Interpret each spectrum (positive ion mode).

{"spectrumId": "S1", "z": "1+", "precursorMz": 333.2419, "mz_values": [67.055,79.054,81.070,91.054,93.070,95.085,105.070,107.085,109.101,119.085,121.101,131.085,133.101,135.080,135.117,143.085,145.101,147.117,149.132,153.091,157.101,159.117,161.133,171.116,173.133,175.148,177.128,185.132,187.148,189.128,197.132,269.226,279.210,297.221,315.232,333.242], "intensity_values": [43,63,178,66,122,157,113,243,74,100,140,78,119,51,175,57,102,152,211,55,62,138,194,65,72,86,36,70,40,49,41,52,109,120,95,1000], "label": ["C5H7+","C6H7+","C6H9+","C7H7+","C7H9+","C7H11+","C8H9+","C8H11+","C8H13+","C9H11+","C9H13+","C10H11+","C10H13+","C9H11O+","C10H15+","C11H11+","C11H13+","C11H15+","C11H17+","C9H13O2+","C12H13+","C12H15+","C12H17+","C13H15+","C13H17+","C13H19+","C12H17O+","C14H17+","C14H19+","C13H17O+","","C20H29+ (loss of CH2O2 + H2O)","C21H27+ (loss of 3 H2O)","C21H29O+ (loss of 2 H2O)","C21H31O2+ (loss of H2O)","C21H33O3+ precursor"]}
Likely formula C21H32O3 ([M+H]+, ion C21H33O3+). Likely class: Steroids and steroid derivatives. Eluted at 4.2 min.
Candidates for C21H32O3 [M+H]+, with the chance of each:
CC12CCC3C(CCC4CC(O)CCC43C)C1CC=C2C(=O)CO (in silico): 0.10
Alfaxalone, CC(=O)C1CCC2C3CCC4CC(O)CCC4(C)C3C(=O)CC12C: 0.07
CC(=O)C1=CC(O)C2C3CCC4CC(O)CCC4(C)C3CCC12C: 0.06
CC(=O)C1CC2C3CCC4CC(O)CCC4(C)C3CCC2(C)C1=O: 0.04
CC(=O)C12OC1CC1C3CCC4CC(O)CCC4(C)C3CCC12C: 0.03
none of these: 0.70

{"spectrumId": "S2", "z": "1+", "precursorMz": 345.2421, "mz_values": [67.054,81.070,93.070,95.085,105.070,107.085,109.101,119.086,121.101,131.085,133.101,135.117,143.086,145.101,147.116,149.133,157.101,159.117,161.132,171.116,173.132,175.148,185.133,199.148,211.149,251.180,253.195,254.199,271.205,281.227,291.210,299.235,309.221,327.231,328.234,345.242], "intensity_values": [111,247,211,197,397,197,105,130,258,154,312,243,95,264,303,113,181,813,259,161,350,109,116,116,112,86,759,119,454,272,95,342,206,1000,138,879], "label": ["","C6H9+","C7H9+","C7H11+","C8H9+","C8H11+","C8H13+","C9H11+","C9H13+","C10H11+","C10H13+","C10H15+","C11H11+","C11H13+","C11H15+","C11H17+","C12H13+","C12H15+","C12H17+","C13H15+","C13H17+","C13H19+","C14H17+","C15H19+","C16H19+","","C19H25+ (loss of C3H8O3)","","C19H27O+ (loss of C3H6O2)","C21H29+ (loss of CH2O2 + H2O)","","C21H31O+ (loss of CH2O2)","C22H29O+ (loss of 2 H2O)","C22H31O2+ (loss of H2O)","","C22H33O3+ precursor"]}
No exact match. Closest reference: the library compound, CC1(C(=O)O)CCCC2(C)C1CCC13CC(CCC21)C1(CO)OC31 ([M+H-H2O]+ 317.2111), shifted by +28.0313 (+C2H4). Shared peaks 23, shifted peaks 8. Ion formula C22H33O3+. The scaffold is a hypothesis. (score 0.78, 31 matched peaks). Eluted at 4.2 min.

{"spectrumId": "S3", "z": "1+", "precursorMz": 299.2361, "mz_values": [51.985,67.055,81.070,93.070,95.086,105.070,107.049,109.101,121.101,123.117,133.065,133.101,135.116,145.101,147.117,149.133,159.116,161.133,165.127,171.117,173.133,175.112,175.148,185.132,189.128,201.163,203.143,211.150,225.163,239.180,243.006,271.241,281.226,282.228,285.961,299.236], "intensity_values": [33,56,144,43,162,46,222,75,187,37,140,155,116,66,77,44,126,65,55,51,48,72,45,84,49,48,55,77,73,72,37,50,537,48,42,1000], "label": ["","C5H7+","C6H9+","C7H9+","C7H11+","C8H9+","C7H7O+","C8H13+","C9H13+","C9H15+","C9H9O+","C10H13+","C10H15+","C11H13+","C11H15+","C11H17+","C12H15+","C12H17+","C11H17O+","C13H15+","C13H17+","C12H15O+","C13H19+","C14H17+","C13H17O+","C15H21+ (loss of C6H10O)","C14H19O+ (loss of C7H12)","","C17H21+ (loss of C4H10O)","C18H23+ (loss of C3H8O)","","C20H31+ (loss of CO)","C21H29+ (loss of H2O)","","","C21H31O+ precursor"]}
Ion formula C21H31O+; adduct and structure open. Likely class: Steroids and steroid derivatives. Eluted at 4.2 min.

{"spectrumId": "S4", "z": "1+", "precursorMz": 293.2103, "mz_values": [55.055,67.055,69.070,71.049,79.054,81.070,83.086,91.054,93.070,95.049,95.085,97.065,97.101,105.070,107.085,108.081,109.101,119.085,121.101,123.116,131.085,133.101,135.117,139.112,145.101,147.116,149.096,151.111,153.090,159.117,167.106,168.102,247.206,265.216,275.200,293.210], "intensity_values": [120,312,142,83,158,519,89,88,309,43,402,123,92,125,139,73,240,109,225,76,44,172,114,42,107,114,101,122,123,43,120,194,74,75,251,1000], "label": ["C4H7+","C5H7+","C5H9+","C4H7O+","C6H7+","C6H9+","C6H11+","C7H7+","C7H9+","C6H7O+","C7H11+","C6H9O+","C7H13+","C8H9+","C8H11+","","C8H13+","C9H11+","C9H13+","C9H15+","C10H11+","C10H13+","C10H15+","C9H15O+","C11H13+","C11H15+","C10H13O+","C10H15O+","C9H13O2+","C12H15+","C10H15O2+","","C17H27O+ (loss of CH2O2)","C17H29O2+ (loss of CO)","C18H27O2+ (loss of H2O)","C18H29O3+ precursor"]}
Ion formula C18H29O3+; adduct and structure open. Likely class: Fatty Acyls. Eluted at 4.3 min.

{"spectrumId": "S5", "z": "1+", "precursorMz": 389.2677, "mz_values": [66.936,81.070,95.085,105.070,107.085,119.085,133.101,137.155,143.086,145.101,147.117,157.101,159.117,173.132,178.170,183.117,185.132,197.132,199.149,201.162,211.148,229.158,235.147,245.153,247.170,297.184,311.198,317.224,322.260,335.237,353.247,371.257,372.259,389.270], "intensity_values": [41,76,259,106,82,99,78,49,76,245,91,204,104,68,49,98,53,93,61,52,111,81,102,64,73,55,87,87,51,274,1000,519,75,411], "label": ["","C6H9+","C7H11+","C8H9+","C8H11+","C9H11+","C10H13+","","C11H11+","C11H13+","C11H15+","C12H13+","C12H15+","C13H17+","","C14H15+","C14H17+","C15H17+","C15H19+","","C16H19+","C16H21O+","","C16H21O2+","C16H23O2+","","","","","C24H31O+ (loss of 3 H2O)","C24H33O2+ (loss of 2 H2O)","C24H35O3+ (loss of H2O)","","C24H37O4+ precursor"]}
Ion formula C24H37O4+; adduct and structure open. Likely class: Steroids and steroid derivatives. Eluted at 4.4 min.

{"spectrumId": "S6", "z": "1+", "precursorMz": 243.1012, "mz_values": [105.070,107.049,123.044,133.065,134.068,149.060,243.101], "intensity_values": [115,517,728,1000,32,56,109], "label": ["C8H9+","C7H7O+ hydroxybenzyl","C7H7O2+","C9H9O+","","C9H9O2+ (*C1COc2cc(O)ccc2C1)","C15H15O3+ precursor"]}
Putatively Equol (C15H14O3, [M+H]+): O1CC(c2ccc(O)cc2)Cc2ccc(O)cc21. Belongs to Phenylpropanoids and polyketides > Isoflavonoids. Eluted at 4.2 min.

{"spectrumId": "S7", "z": "1+", "precursorMz": 249.1844, "mz_values": [67.054,69.070,79.054,81.070,83.086,91.054,93.070,95.085,99.080,107.085,109.101,119.086,121.101,131.085,132.169,133.101,134.105,135.116,137.096,145.101,147.117,149.096,149.133,151.112,161.922,203.180,213.164,231.174,249.185], "intensity_values": [109,34,151,111,30,47,329,105,29,168,40,48,745,41,24,117,27,243,54,31,47,41,35,36,24,26,98,97,1000], "label": ["C5H7+","C5H9+","C6H7+","C6H9+","","C7H7+","C7H9+","C7H11+","","C8H11+","C8H13+","C9H11+","C9H13+","C10H11+","","C10H13+","","C10H15+","C9H13O+","C11H13+","C11H15+","C10H13O+","C11H17+","C10H15O+ (loss of C6H10O)","","","C16H21+ (loss of 2 H2O)","C16H23O+ (loss of H2O)","C16H25O2+ precursor"]}
Ion formula C16H25O2+; adduct and structure open. Eluted at 4.5 min.

{"spectrumId": "S8", "z": "1+", "precursorMz": 414.2998, "mz_values": [67.055,76.039,81.070,93.070,95.086,105.070,107.086,109.101,119.086,121.101,133.101,135.117,145.102,147.117,149.132,158.081,159.117,161.133,163.112,163.148,173.132,175.112,175.148,177.128,185.132,187.148,189.164,201.164,203.143,211.148,213.164,215.179,321.257,339.268,340.272,414.301], "intensity_values": [139,815,647,253,243,137,302,250,198,312,328,397,251,366,278,435,257,590,165,172,149,137,375,217,186,188,240,451,173,164,131,342,413,579,124,1000], "label": ["C5H7+","C2H6NO2+","C6H9+","C7H9+","C7H11+","C8H9+","C8H11+","C8H13+","C9H11+","C9H13+","C10H13+","C10H15+","C11H13+","C11H15+","C11H17+","C7H12NO3+ (*C(C)CCC(=O)NCC(=O)O)","C12H15+","C12H17+","C11H15O+","C12H19+","C13H17+","","C13H19+","C12H17O+","C14H17+","C14H19+","C14H21+","C15H21+","","C16H19+","C16H21+","C16H23+","C24H33+ (loss of C2H7NO3)","C24H35O+ (loss of C2H5NO2)","","C26H40NO3+ precursor"]}
Neutral formula C26H43NO5 ([M+H-2H2O]+); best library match Glycoursodeoxycholic acid, SMILES C1CC(C(C)CCC(=O)NCC(=O)O)C2(C)CCC3C(C(O)CC4CC(O)CCC43C)C12. (Lipids and lipid-like molecules > Steroids and steroid derivatives). Eluted at 4.6 min.

{"spectrumId": "S9", "z": "1+", "precursorMz": 269.1166, "mz_values": [58.039,80.948,93.070,105.070,107.050,121.065,133.064,147.081,175.075,176.078,201.002,251.106,251.179,269.116], "intensity_values": [31,31,31,46,70,149,35,30,1000,39,32,467,56,749], "label": ["","","","C8H9+","C7H7O+","C8H9O+","","","C11H11O2+ (loss of C6H6O)","","","C17H15O2+ (loss of H2O)","","C17H17O3+ precursor"]}
Ion formula C17H17O3+; adduct and structure open. Eluted at 4.1 min.

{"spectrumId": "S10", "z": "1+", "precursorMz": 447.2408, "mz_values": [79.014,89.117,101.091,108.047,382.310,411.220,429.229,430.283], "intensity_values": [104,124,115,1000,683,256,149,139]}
No annotation. Eluted at 4.4 min.

{"spectrumId": "S11", "z": "1+", "precursorMz": 307.2007, "mz_values": [83.086,122.096,126.091,164.107,182.117,183.121,247.180,307.201], "intensity_values": [53,400,81,106,1000,64,177,77], "label": ["C6H11+","C8H12N+","C7H12NO+","C10H14NO+","C10H16NO2+","","C15H23N2O+ (loss of C2H4O2)","C17H27N2O3+ precursor"]}
Ion formula probably C17H27N2O3+. Eluted at 4.1 min.

{"spectrumId": "S12", "z": "1+", "precursorMz": 299.1269, "mz_values": [105.070,107.049,121.065,133.065,134.068,145.064,149.060,159.080,235.111,245.096,263.106,281.117,299.127], "intensity_values": [36,708,50,1000,53,60,82,48,66,83,208,161,84], "label": ["C8H9+","C7H7O+ (*Cc1cccc(O)c1)","C8H9O+","C9H9O+","","C10H9O+","C9H9O2+","C11H11O+","C17H15O+ (loss of CH2O2 + H2O)","C18H13O+ (loss of 3 H2O)","C18H15O2+ (loss of 2 H2O)","C18H17O3+ (loss of H2O)","C18H19O4+ precursor"]}
Level 2: Enterolactone | C18H18O4 | [M+H]+ | c1ccc(CC2C(=O)OCC2Cc2cccc(O)c2)cc1O. Belongs to Lignans, neolignans and related compounds / Furanoid lignans. Eluted at 4.3 min.

{"spectrumId": "S13", "z": "1+", "precursorMz": 341.2473, "mz_values": [81.070,92.913,94.031,102.859,105.070,107.086,121.102,130.982,133.101,145.101,147.118,149.134,157.102,159.117,161.133,173.132,213.165,296.087,323.236,341.248], "intensity_values": [69,42,48,47,43,76,64,45,86,60,67,70,53,107,88,73,74,56,89,1000], "label": ["C6H9+","","","","C8H9+","C8H11+","C9H13+","","C10H13+","C11H13+","","","C12H13+","C12H15+","C12H17+","C13H17+","","","C23H31O+ (loss of H2O)","C23H33O2+ precursor"]}
Ion formula C23H33O2+; adduct and structure open. Eluted at 4.1 min.
Candidates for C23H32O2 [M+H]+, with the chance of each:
CC=C1CCC2C(=C1C)CC1C2CC=C2CC(OC(C)=O)CCC21C: 0.10
Medrogestone, CC(=O)C1(C)CCC2C3C=C(C)C4=CC(=O)CCC4(C)C3CCC21C: 0.08
C=C1CCOC12CCC1C3C(C)CC4=CC(=O)CCC4C3CCC12C: 0.03
none of these: 0.79

{"spectrumId": "S14", "z": "1+", "precursorMz": 275.1999, "mz_values": [55.055,67.054,69.070,79.054,81.070,83.085,91.054,93.070,95.085,105.070,107.086,109.101,117.070,119.086,121.065,121.101,131.085,133.101,135.080,135.117,145.101,147.117,149.096,159.117,161.132,163.112,171.117,173.133,175.111,177.127,193.122,197.134,232.123,239.179,257.189,275.200], "intensity_values": [37,119,43,125,129,34,138,123,125,153,78,38,49,196,24,112,103,264,114,88,111,228,92,129,42,81,35,33,30,41,25,26,31,34,99,1000], "label": ["C4H7+","C5H7+","C5H9+","C6H7+","C6H9+","C6H11+","C7H7+","C7H9+","C7H11+","C8H9+","C8H11+","C8H13+","C9H9+","C9H11+","C8H9O+","C9H13+","C10H11+","C10H13+","C9H11O+","C10H15+","C11H13+","C11H15+","C10H13O+","C12H15+","C12H17+","C11H15O+","C13H15+","C13H17+","C12H15O+","C12H17O+ (loss of C6H10O)","C12H17O2+ (loss of C6H10)","","","C18H23+ (loss of 2 H2O)","C18H25O+ (loss of H2O)","C18H27O2+ precursor"]}
Ion formula C18H27O2+; adduct and structure open. Likely class: Fatty Acyls. Eluted at 4.3 min.

{"spectrumId": "S15", "z": "1+", "precursorMz": 247.1800, "mz_values": [54.952,59.000,121.089,122.096,126.092,135.118,247.183], "intensity_values": [37,34,46,1000,175,41,320], "label": ["","","","C8H12N+","C7H12NO+","",""]}
Ion formula C15H23N2O+; adduct and structure open. Eluted at 4.1 min.

{"spectrumId": "S16", "z": "1+", "precursorMz": 397.3096, "mz_values": [67.054,79.938,81.070,93.070,95.086,109.101,121.100,145.101,147.116,149.132,157.101,159.117,171.938,183.117,187.147,193.873,251.178,253.196,273.217,379.300,380.306,397.309], "intensity_values": [96,61,148,87,108,167,73,159,125,81,90,161,79,75,75,74,84,141,79,510,72,1000], "label": ["C5H7+","","C6H9+","C7H9+","C7H11+","C8H13+","C9H13+","C11H13+","C11H15+","C11H17+","C12H13+","C12H15+","","C14H15+","","","","C19H25+","","C27H39O+ (loss of H2O)","","C27H41O2+ precursor"]}
Ion formula C27H41O2+; adduct and structure open. Likely class: Steroids and steroid derivatives. Eluted at 4.0 min.

{"spectrumId": "S17", "z": "1+", "precursorMz": 329.2469, "mz_values": [81.070,91.054,93.070,95.086,105.070,107.086,109.101,119.085,121.101,131.085,132.914,133.101,135.117,145.102,147.117,149.133,159.117,161.132,163.111,163.148,173.133,175.149,185.133,187.149,201.163,207.136,241.195,253.196,255.211,260.028,283.242,293.227,311.238,329.247], "intensity_values": [90,42,93,66,78,185,81,158,259,71,40,79,221,144,312,174,160,466,43,49,256,221,44,60,57,45,38,177,1000,42,76,55,100,934], "label": ["C6H9+","C7H7+","C7H9+","C7H11+","C8H9+","C8H11+","C8H13+","C9H11+","C9H13+","C10H11+","","C10H13+","C10H15+","C11H13+","C11H15+","C11H17+","C12H15+","C12H17+","C11H15O+","C12H19+","C13H17+","C13H19+","C14H17+","C14H19+","C15H21+","","","C19H25+ (loss of C3H8O2)","C19H27+ (loss of C3H6O2)","","C21H31+ (loss of CH2O2)","C22H29+ (loss of 2 H2O)","C22H31O+ (loss of H2O)","C22H33O2+ precursor"]}
Ion formula C22H33O2+; adduct and structure open. Likely class: Steroids and steroid derivatives. Possibly formed in the source. Eluted at 4.5 min.

{"spectrumId": "S18", "z": "1+", "precursorMz": 309.2205, "mz_values": [81.070,95.085,105.070,119.085,131.086,133.101,143.084,145.101,147.117,157.101,159.117,171.117,173.133,183.118,185.132,195.116,197.132,199.111,209.133,211.148,213.163,223.148,225.164,227.143,235.148,249.163,251.179,253.158,253.195,263.081,276.190,281.094,281.198,281.226,291.210,309.221], "intensity_values": [37,31,23,25,36,22,24,27,26,26,86,34,24,23,88,28,35,23,24,80,38,26,29,24,105,31,190,29,87,115,22,21,22,204,260,1000], "label": ["C6H9+","C7H11+","C8H9+","C9H11+","C10H11+","C10H13+","","C11H13+","C11H15+","C12H13+","C12H15+","C13H15+","C13H17+","","C14H17+","C15H15+","C15H17+","C14H15O+","C16H17+","C16H19+ (loss of C6H10O)","C16H21+ (loss of C6H8O)","C17H19+ (loss of C5H10O)","C17H21+ (loss of C5H8O)","C16H19O+ (loss of C6H10)","C18H19+ (loss of C4H10O)","C19H21+ (loss of C3H8O)","C19H23+ (loss of C3H6O)","C18H21O+ (loss of C4H8)","C19H25+ (loss of C3H4O)","","","","","C21H29+ (loss of CO)","C22H27+ (loss of H2O)","C22H29O+ precursor"]}
Ion formula C22H29O+; adduct and structure open. Eluted at 4.0 min.

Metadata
Sample origin: Rattus
Instrument: Q Exactive
Preparation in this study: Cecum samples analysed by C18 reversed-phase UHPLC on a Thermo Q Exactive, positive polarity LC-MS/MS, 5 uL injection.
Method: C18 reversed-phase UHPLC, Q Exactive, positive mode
Material: cecum
Study: SEED - Rat Cecum
Tags: SEED, CMI, rat, cecum
